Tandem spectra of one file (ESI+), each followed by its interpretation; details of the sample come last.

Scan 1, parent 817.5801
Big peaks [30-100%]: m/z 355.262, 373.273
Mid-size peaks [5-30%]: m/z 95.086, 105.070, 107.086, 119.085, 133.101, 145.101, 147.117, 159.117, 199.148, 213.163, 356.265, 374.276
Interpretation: Composition C48H81O10+; not identified further. Likely class: Steroids and steroid derivatives. Retention 162 s.
Ranked candidates for C24H40O5 [2M+H]+: 0.30 Muricholic acid, CC(CCC(=O)O)C1CCC2C3C(O)C(O)C4CC(O)CCC4(C)C3CCC12C | 0.03 3a,4b,7a-trihydroxy-5b-cholanoic acid, CC(CCC(=O)O)C1CCC2C3C(O)CC4C(O)C(O)CCC4(C)C3CCC12C | 0.67 none of these
Peak formulas, by exact mass: 373.273 C24H37O3+ | 355.262 C24H35O2+ | 213.163 C16H21+ | 199.148 C15H19+ | 159.117 C12H15+ | 147.117 C11H15+ | 145.101 C11H13+ | 133.101 C10H13+ | 119.085 C9H11+ | 107.086 C8H11+ | 105.070 C8H9+ | 95.086 C7H11+

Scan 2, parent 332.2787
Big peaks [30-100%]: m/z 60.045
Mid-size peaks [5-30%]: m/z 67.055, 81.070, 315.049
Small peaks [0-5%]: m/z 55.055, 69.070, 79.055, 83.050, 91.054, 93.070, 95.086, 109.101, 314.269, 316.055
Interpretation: Ion C18H38NO4+, likely [M+H]+ of C18H37NO4; structure open. Retention 156 s.
Peak formulas, by exact mass: 81.070 C6H9+ | 67.055 C5H7+ | 60.045 C2H6NO+

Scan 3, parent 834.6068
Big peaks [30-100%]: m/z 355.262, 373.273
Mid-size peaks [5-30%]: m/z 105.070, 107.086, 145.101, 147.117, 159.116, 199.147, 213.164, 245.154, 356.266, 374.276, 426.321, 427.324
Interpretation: Composition C48H84NO10+; not identified further. Retention 163 s.
Peak formulas, by exact mass: 426.321 C24H44NO5+ | 373.273 C24H37O3+ | 355.262 C24H35O2+ | 245.154 C16H21O2+ | 213.164 C16H21+ | 199.147 C15H19+ | 159.116 C12H15+ | 147.117 C11H15+ | 145.101 C11H13+ | 107.086 C8H11+ | 105.070 C8H9+

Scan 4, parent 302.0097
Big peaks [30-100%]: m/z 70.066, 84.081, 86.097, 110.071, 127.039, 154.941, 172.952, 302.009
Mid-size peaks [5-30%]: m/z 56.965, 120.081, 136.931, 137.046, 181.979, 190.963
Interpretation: Formula C8H10Cl2FN3O4 ([M+H]+), rings plus double bonds: 4. No structure assigned. Retention 39 s.
Peak formulas, by exact mass: 302.009 precursor | 190.963 C2H5Cl2N2O4+ | 172.952 C2H3Cl2N2O3+ | 154.941 C2HCl2N2O2+ | 127.039 C6H7O3+ | 120.081 C8H10N+ | 110.071 C5H8N3+ | 84.081 C5H10N+ | 70.066 C4H8N+

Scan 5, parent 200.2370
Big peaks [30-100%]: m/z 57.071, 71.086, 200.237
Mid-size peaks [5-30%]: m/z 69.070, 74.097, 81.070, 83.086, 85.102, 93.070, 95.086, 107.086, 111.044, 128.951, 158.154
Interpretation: Composition C13H30N+; not identified further. Retention 165 s.
Peak formulas, by exact mass: 200.237 precursor | 85.102 C6H13+ | 83.086 C6H11+ | 74.097 C4H12N+ | 71.086 C5H11+ | 69.070 C5H9+ | 57.071 C4H9+

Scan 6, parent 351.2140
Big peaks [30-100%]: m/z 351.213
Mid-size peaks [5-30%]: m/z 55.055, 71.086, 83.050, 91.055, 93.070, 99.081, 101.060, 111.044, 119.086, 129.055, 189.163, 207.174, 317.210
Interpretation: [M+H]+ of C20H30O5; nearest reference CCC=CCC(O)C=CC1C(O)CC2OC(=CCCCC(=O)O)CC21, or a close isomer. Compound class: Organic acids and derivatives > Hydroxy acids and derivatives. Retention 154 s.
Peak formulas, by exact mass: 351.213 precursor | 129.055 C6H9O3+ | 119.086 C9H11+ | 111.044 C6H7O2+ | 101.060 C5H9O2+ | 93.070 C7H9+ | 91.055 C7H7+ | 83.050 C5H7O+ | 55.055 C4H7+

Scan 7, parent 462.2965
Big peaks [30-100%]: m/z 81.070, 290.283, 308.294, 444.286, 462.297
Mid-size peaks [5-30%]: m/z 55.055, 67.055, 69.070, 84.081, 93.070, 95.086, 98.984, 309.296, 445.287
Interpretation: Composition C23H45NO6P+; not identified further. Likely class: Glycerophospholipids. Retention 175 s.
Peak formulas, by exact mass: 462.297 precursor | 444.286 C23H43NO5P+ loss of H2O | 308.294 C20H38NO+ | 290.283 C20H36N+ | 98.984 H4O4P+ | 95.086 C7H11+ | 93.070 C7H9+ | 84.081 C5H10N+ | 81.070 C6H9+ | 69.070 C5H9+ | 67.055 C5H7+ | 55.055 C4H7+

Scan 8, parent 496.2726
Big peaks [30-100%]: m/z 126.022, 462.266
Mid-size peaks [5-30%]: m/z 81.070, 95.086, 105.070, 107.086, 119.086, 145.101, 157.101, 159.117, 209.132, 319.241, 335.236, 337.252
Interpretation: Composition C26H42NO6S+; not identified further. Likely class: Steroids and steroid derivatives. Retention 153 s.
Peak formulas, by exact mass: 337.252 C24H33O+ | 335.236 C24H31O+ | 319.241 C24H31+ | 209.132 C16H17+ | 159.117 C12H15+ | 157.101 C12H13+ | 145.101 C11H13+ | 126.022 C2H8NO3S+ | 119.086 C9H11+ | 107.086 C8H11+ | 105.070 C8H9+ | 95.086 C7H11+ | 81.070 C6H9+

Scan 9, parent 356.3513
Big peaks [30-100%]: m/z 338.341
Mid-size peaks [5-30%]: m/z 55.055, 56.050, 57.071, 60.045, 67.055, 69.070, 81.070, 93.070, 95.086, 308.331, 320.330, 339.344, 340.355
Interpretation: Composition C22H46NO2+; not identified further. Retention 182 s.
Peak formulas, by exact mass: 338.341 C22H44NO+ loss of H2O | 308.331 C21H42N+ loss of CH4O2 | 95.086 C7H11+ | 93.070 C7H9+ | 81.070 C6H9+ | 69.070 C5H9+ | 67.055 C5H7+ | 60.045 C2H6NO+ | 57.071 C4H9+ | 56.050 C3H6N+ | 55.055 C4H7+

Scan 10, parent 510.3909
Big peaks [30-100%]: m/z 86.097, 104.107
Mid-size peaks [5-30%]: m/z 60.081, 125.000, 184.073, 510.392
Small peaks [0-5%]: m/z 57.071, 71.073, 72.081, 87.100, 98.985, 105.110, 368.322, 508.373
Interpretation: Lipid LPC O-18:0 (C26H56NO6P, [M+H]+), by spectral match. Belongs to ether lysophosphatidylcholine. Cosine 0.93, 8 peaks. Retention 185 s.
Peak formulas, by exact mass: 510.392 precursor | 184.073 C5H15NO4P+ | 125.000 C2H6O4P+ | 104.107 C5H14NO+ | 86.097 C5H12N+ | 60.081 C3H10N+ | 57.071 C4H9+

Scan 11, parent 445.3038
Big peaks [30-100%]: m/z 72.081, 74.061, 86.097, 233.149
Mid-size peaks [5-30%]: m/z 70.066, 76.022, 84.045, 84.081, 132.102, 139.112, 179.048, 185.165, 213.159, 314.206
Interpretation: Ion C21H41N4O6+, likely [M+H]+ of C21H40N4O6; structure open. Retention 140 s.
Peak formulas, by exact mass: 233.149 C10H21N2O4+ | 213.159 C11H21N2O2+ | 185.165 C10H21N2O+ | 139.112 C9H15O+ | 132.102 C6H14NO2+ | 86.097 C5H12N+ | 84.081 C5H10N+ | 84.045 C4H6NO+ | 74.061 C3H8NO+ | 72.081 C4H10N+ | 70.066 C4H8N+

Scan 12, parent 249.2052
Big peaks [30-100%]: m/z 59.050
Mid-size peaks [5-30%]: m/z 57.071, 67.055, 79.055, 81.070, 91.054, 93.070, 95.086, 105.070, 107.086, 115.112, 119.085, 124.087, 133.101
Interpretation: Ion C13H29O4+, likely [M+H]+ of C13H28O4; structure open. Likely class: Organooxygen compounds. Retention 165 s.
Ranked candidates for C13H28O4 [M+H]+: 0.06 2-[2-(2-butoxypropoxy)propoxy]propan-1-ol, CCCCOC(C)COC(C)COC(C)CO | 0.06 3-[3-(3-butoxypropoxy)propoxy]propan-1-ol, CCCCOCCCOCCCOCCCO | 0.88 none of these
Peak formulas, by exact mass: 133.101 C10H13+ | 119.085 C9H11+ | 115.112 C7H15O+ | 107.086 C8H11+ | 105.070 C8H9+ | 95.086 C7H11+ | 93.070 C7H9+ | 91.054 C7H7+ | 81.070 C6H9+ | 79.055 C6H7+ | 67.055 C5H7+ | 59.050 C3H7O+ | 57.071 C4H9+

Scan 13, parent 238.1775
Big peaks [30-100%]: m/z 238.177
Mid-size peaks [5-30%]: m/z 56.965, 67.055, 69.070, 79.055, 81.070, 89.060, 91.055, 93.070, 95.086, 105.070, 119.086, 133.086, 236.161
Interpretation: Composition C12H25NNaO2+; not identified further. Another ion of the same compound would help confirm this. Retention 154 s.
Peak formulas, by exact mass: 238.177 precursor | 119.086 C9H11+ | 105.070 C8H9+ | 95.086 C7H11+ | 93.070 C7H9+ | 91.055 C7H7+ | 81.070 C6H9+ | 79.055 C6H7+ | 69.070 C5H9+ | 67.055 C5H7+

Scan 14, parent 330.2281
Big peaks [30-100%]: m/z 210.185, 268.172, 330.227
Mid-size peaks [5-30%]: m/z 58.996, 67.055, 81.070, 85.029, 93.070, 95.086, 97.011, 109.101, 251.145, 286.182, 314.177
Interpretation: Composition C17H32NO5+; not identified further. Retention 147 s.
Peak formulas, by exact mass: 330.227 precursor | 210.185 C13H24NO+ | 109.101 C8H13+ | 95.086 C7H11+ | 93.070 C7H9+ | 85.029 C4H5O2+ | 81.070 C6H9+ | 67.055 C5H7+

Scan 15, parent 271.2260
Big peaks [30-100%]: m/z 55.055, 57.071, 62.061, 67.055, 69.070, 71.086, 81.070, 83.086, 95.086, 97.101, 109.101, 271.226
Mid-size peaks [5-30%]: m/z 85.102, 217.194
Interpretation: Composition C16H31O3+; not identified further. Retention 181 s.
Peak formulas, by exact mass: 271.226 precursor | 217.194 C16H25+ loss of 3 H2O | 109.101 C8H13+ | 97.101 C7H13+ | 95.086 C7H11+ | 85.102 C6H13+ | 83.086 C6H11+ | 81.070 C6H9+ | 71.086 C5H11+ | 69.070 C5H9+ | 67.055 C5H7+ | 57.071 C4H9+ | 55.055 C4H7+

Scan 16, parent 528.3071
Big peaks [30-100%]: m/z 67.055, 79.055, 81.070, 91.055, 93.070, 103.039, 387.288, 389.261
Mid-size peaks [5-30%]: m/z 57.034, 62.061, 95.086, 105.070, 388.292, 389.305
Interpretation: [M+H]+ of LPE 22:5, C27H46NO7P (rule-based lipid annotation). Double-bond position and branching are not determined. Retention 177 s.
Peak formulas, by exact mass: 389.305 C25H41O3+ | 387.288 C25H39O3+ | 105.070 C8H9+ | 103.039 C4H7O3+ | 95.086 C7H11+ | 93.070 C7H9+ | 91.055 C7H7+ | 81.070 C6H9+ | 79.055 C6H7+ | 67.055 C5H7+ | 62.061 C2H8NO+ | 57.034 C3H5O+

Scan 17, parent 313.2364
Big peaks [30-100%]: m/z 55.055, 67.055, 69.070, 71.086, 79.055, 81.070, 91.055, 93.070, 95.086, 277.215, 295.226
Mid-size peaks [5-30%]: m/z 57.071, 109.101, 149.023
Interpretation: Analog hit: FA 18:2;O | [M+H-H2O]+ | delta +34.0055 | +H2O2. 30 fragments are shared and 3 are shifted. Ion formula C18H33O4+. Most simply two hydroxyls across a double bond, position undetermined. The formula is firmer than the structure. Retention 168 s.
Peak formulas, by exact mass: 295.226 C18H31O3+ loss of H2O | 277.215 C18H29O2+ loss of 2 H2O | 109.101 C8H13+ | 95.086 C7H11+ | 93.070 C7H9+ | 91.055 C7H7+ | 81.070 C6H9+ | 79.055 C6H7+ | 71.086 C5H11+ | 69.070 C5H9+ | 67.055 C5H7+ | 57.071 C4H9+ | 55.055 C4H7+

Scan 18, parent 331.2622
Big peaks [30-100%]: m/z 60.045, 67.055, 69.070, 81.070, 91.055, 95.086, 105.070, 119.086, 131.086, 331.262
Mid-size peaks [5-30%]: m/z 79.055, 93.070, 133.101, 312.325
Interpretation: Composition C22H35O2+; not identified further. Likely class: Fatty Acyls. Retention 187 s.
Peak formulas, by exact mass: 331.262 precursor | 133.101 C10H13+ | 131.086 C10H11+ | 119.086 C9H11+ | 105.070 C8H9+ | 95.086 C7H11+ | 93.070 C7H9+ | 91.055 C7H7+ | 81.070 C6H9+ | 79.055 C6H7+ | 69.070 C5H9+ | 67.055 C5H7+

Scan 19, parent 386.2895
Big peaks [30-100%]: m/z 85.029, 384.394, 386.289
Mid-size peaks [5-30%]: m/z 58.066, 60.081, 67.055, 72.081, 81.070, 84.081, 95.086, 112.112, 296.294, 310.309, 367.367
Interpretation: CAR 14:1;O, C21H39NO5, [M+H]+; acylcarnitine by its class-specific fragments. Retention 161 s.
Peak formulas, by exact mass: 386.289 precursor | 296.294 C19H38NO+ loss of C2H2O4 | 112.112 C7H14N+ | 95.086 C7H11+ | 85.029 C4H5O2+ | 84.081 C5H10N+ | 81.070 C6H9+ | 72.081 C4H10N+ | 67.055 C5H7+ | 60.081 C3H10N+ | 58.066 C3H8N+

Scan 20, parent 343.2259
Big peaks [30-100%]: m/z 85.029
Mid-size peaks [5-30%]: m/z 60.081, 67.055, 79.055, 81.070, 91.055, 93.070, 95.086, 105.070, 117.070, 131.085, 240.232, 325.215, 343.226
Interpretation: Composition C22H31O3+; not identified further. Retention 164 s.
Peak formulas, by exact mass: 343.226 precursor | 325.215 C22H29O2+ loss of H2O | 131.085 C10H11+ | 117.070 C9H9+ | 105.070 C8H9+ | 95.086 C7H11+ | 93.070 C7H9+ | 91.055 C7H7+ | 85.029 C4H5O2+ | 81.070 C6H9+ | 79.055 C6H7+ | 67.055 C5H7+

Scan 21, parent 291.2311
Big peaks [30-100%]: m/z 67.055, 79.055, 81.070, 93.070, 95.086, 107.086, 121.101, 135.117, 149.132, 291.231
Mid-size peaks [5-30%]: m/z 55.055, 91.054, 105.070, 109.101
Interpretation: Composition C19H31O2+; not identified further. Likely class: Fatty Acyls. Retention 187 s.
Peak formulas, by exact mass: 291.231 precursor | 149.132 C11H17+ | 135.117 C10H15+ | 121.101 C9H13+ | 109.101 C8H13+ | 107.086 C8H11+ | 105.070 C8H9+ | 95.086 C7H11+ | 93.070 C7H9+ | 91.054 C7H7+ | 81.070 C6H9+ | 79.055 C6H7+ | 67.055 C5H7+ | 55.055 C4H7+

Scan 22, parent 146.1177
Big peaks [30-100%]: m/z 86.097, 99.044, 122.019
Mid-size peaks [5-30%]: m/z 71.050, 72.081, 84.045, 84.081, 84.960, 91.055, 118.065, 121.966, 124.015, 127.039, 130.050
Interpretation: Composition C7H16NO2+; not identified further. Retention 91 s.
Peak formulas, by exact mass: 86.097 C5H12N+ loss of C2H4O2 | 84.081 C5H10N+ loss of C2H6O2 | 84.045 C4H6NO+ loss of C3H10O | 72.081 C4H10N+ loss of C3H6O2 | 71.050 C4H7O+ loss of C3H9NO

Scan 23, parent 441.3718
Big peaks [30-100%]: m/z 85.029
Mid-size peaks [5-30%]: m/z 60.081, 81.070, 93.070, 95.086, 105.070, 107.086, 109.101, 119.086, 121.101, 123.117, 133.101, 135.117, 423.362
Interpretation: Composition C30H49O2+; not identified further. Likely class: Prenol lipids. Retention 186 s.
Peak formulas, by exact mass: 423.362 C30H47O+ loss of H2O | 135.117 C10H15+ | 133.101 C10H13+ | 123.117 C9H15+ | 121.101 C9H13+ | 119.086 C9H11+ | 109.101 C8H13+ | 107.086 C8H11+ | 105.070 C8H9+ | 95.086 C7H11+ | 93.070 C7H9+ | 85.029 C4H5O2+ | 81.070 C6H9+

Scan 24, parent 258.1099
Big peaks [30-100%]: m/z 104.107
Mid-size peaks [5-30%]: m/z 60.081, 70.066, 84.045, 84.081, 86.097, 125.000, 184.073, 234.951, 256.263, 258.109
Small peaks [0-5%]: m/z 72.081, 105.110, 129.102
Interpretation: Formula C10H21NO4 ([M+K]+), rings plus double bonds: 1. No structure assigned. Retention 39 s.
Peak formulas, by exact mass: 258.109 precursor | 184.073 C7H15KNO2+ loss of C3H6O2 | 125.000 C4H6KO2+ | 104.107 C5H14NO+ | 86.097 C5H12N+ | 84.081 C5H10N+ | 84.045 C4H6NO+ | 70.066 C4H8N+ | 60.081 C3H10N+

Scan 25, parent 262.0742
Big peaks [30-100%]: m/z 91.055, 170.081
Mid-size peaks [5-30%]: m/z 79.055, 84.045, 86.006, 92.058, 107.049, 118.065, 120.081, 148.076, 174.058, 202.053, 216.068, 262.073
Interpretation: Best formula C10H15NO5S as [M+H]+; not identified further. Retention 149 s.
Peak formulas, by exact mass: 262.073 precursor | 216.068 C9H14NO3S+ loss of CH2O2 | 202.053 C8H12NO3S+ loss of C2H4O2 | 174.058 C7H12NO2S+ loss of C3H4O3 | 170.081 C8H12NO3+ loss of C2H4O2S | 148.076 C9H10NO+ | 120.081 C8H10N+ | 118.065 C8H8N+ | 107.049 C7H7O+ | 91.055 C7H7+ | 86.006 C3H4NS+ | 84.045 C4H6NO+ | 79.055 C6H7+

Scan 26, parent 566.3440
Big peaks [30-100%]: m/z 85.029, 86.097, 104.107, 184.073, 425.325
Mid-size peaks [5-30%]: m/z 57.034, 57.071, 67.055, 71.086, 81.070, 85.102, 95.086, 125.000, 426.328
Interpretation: Composition C27H53NO9P+; not identified further. Likely class: Glycerophospholipids. Retention 188 s.
Peak formulas, by exact mass: 425.325 C25H45O5+ | 184.073 C5H15NO4P+ | 125.000 C2H6O4P+ | 104.107 C5H14NO+ | 95.086 C7H11+ | 86.097 C5H12N+ | 85.102 C6H13+ | 85.029 C4H5O2+ | 81.070 C6H9+ | 71.086 C5H11+ | 67.055 C5H7+ | 57.071 C4H9+ | 57.034 C3H5O+

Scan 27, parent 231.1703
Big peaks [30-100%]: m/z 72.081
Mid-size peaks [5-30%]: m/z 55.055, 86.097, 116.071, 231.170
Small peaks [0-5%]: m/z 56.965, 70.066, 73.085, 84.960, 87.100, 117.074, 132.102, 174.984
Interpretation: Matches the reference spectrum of ValylIsoleucine. Formula C11H22N2O3, ion [M+H]+, structure C(NC(=O)C(N)C(C)C)(C(=O)O)C(C)CC. Stereochemistry is not determined. Belongs to Organic acids and derivatives / Carboxylic acids and derivatives. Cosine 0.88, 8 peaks. Retention 114 s.
Peak formulas, by exact mass: 231.170 precursor | 132.102 C6H14NO2+ loss of C5H9NO | 116.071 C5H10NO2+ | 86.097 C5H12N+ | 72.081 C4H10N+ | 70.066 C4H8N+ | 55.055 C4H7+

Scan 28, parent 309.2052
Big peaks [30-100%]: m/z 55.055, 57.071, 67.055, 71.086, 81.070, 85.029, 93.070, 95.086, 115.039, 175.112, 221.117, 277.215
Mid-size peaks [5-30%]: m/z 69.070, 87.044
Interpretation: Composition C18H29O4+; not identified further. Retention 181 s.
Peak formulas, by exact mass: 221.117 C13H17O3+ loss of C5H12O | 175.112 C12H15O+ | 115.039 C5H7O3+ | 95.086 C7H11+ | 93.070 C7H9+ | 87.044 C4H7O2+ | 85.029 C4H5O2+ | 81.070 C6H9+ | 71.086 C5H11+ | 69.070 C5H9+ | 67.055 C5H7+ | 57.071 C4H9+ | 55.055 C4H7+

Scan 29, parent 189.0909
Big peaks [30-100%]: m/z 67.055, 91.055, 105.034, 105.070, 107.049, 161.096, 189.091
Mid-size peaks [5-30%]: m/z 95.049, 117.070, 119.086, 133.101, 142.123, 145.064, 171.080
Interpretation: Composition C12H13O2+; not identified further. Retention 155 s.
Peak formulas, by exact mass: 189.091 precursor | 171.080 C12H11O+ loss of H2O | 161.096 C11H13O+ loss of CO | 145.064 C10H9O+ loss of C2H4O | 133.101 C10H13+ loss of C2O2 | 119.086 C9H11+ loss of C3H2O2 | 117.070 C9H9+ loss of C3H4O2 | 107.049 C7H7O+ loss of C5H6O | 105.070 C8H9+ loss of C4H4O2 | 105.034 C7H5O+ loss of C5H8O | 95.049 C6H7O+ loss of C6H6O | 91.055 C7H7+ loss of C5H6O2 | 67.055 C5H7+

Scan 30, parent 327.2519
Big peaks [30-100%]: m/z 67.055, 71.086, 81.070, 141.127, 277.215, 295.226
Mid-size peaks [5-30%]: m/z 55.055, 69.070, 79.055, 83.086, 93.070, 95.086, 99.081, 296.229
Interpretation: Ion C19H35O4+, likely [M+H]+ of C19H34O4; structure open. Likely class: Fatty Acyls. Retention 172 s.
Ranked candidates for C19H34O4 [M+H]+: 0.12 CCCCCC(=O)CCCC(=O)CCCCCCCC(=O)OC (in silico) | 0.88 none of these
Peak formulas, by exact mass: 295.226 C18H31O3+ loss of CH4O | 277.215 C18H29O2+ loss of CH6O2 | 141.127 C9H17O+ | 99.081 C6H11O+ | 95.086 C7H11+ | 93.070 C7H9+ | 83.086 C6H11+ | 81.070 C6H9+ | 79.055 C6H7+ | 71.086 C5H11+ | 69.070 C5H9+ | 67.055 C5H7+ | 55.055 C4H7+

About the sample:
Organism or sample type: Mus musculus
Instrument: Q Exactive Plus
Preparation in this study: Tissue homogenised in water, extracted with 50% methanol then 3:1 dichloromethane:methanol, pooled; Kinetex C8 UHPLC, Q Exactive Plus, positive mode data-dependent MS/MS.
This injection: strain: C3H/HeJ; time: 17 days after infection; method: C8 column, positive mode, Q Exactive Plus; treatment: infected, carnitine; health: acute Chagas disease; material: oesophagus
Data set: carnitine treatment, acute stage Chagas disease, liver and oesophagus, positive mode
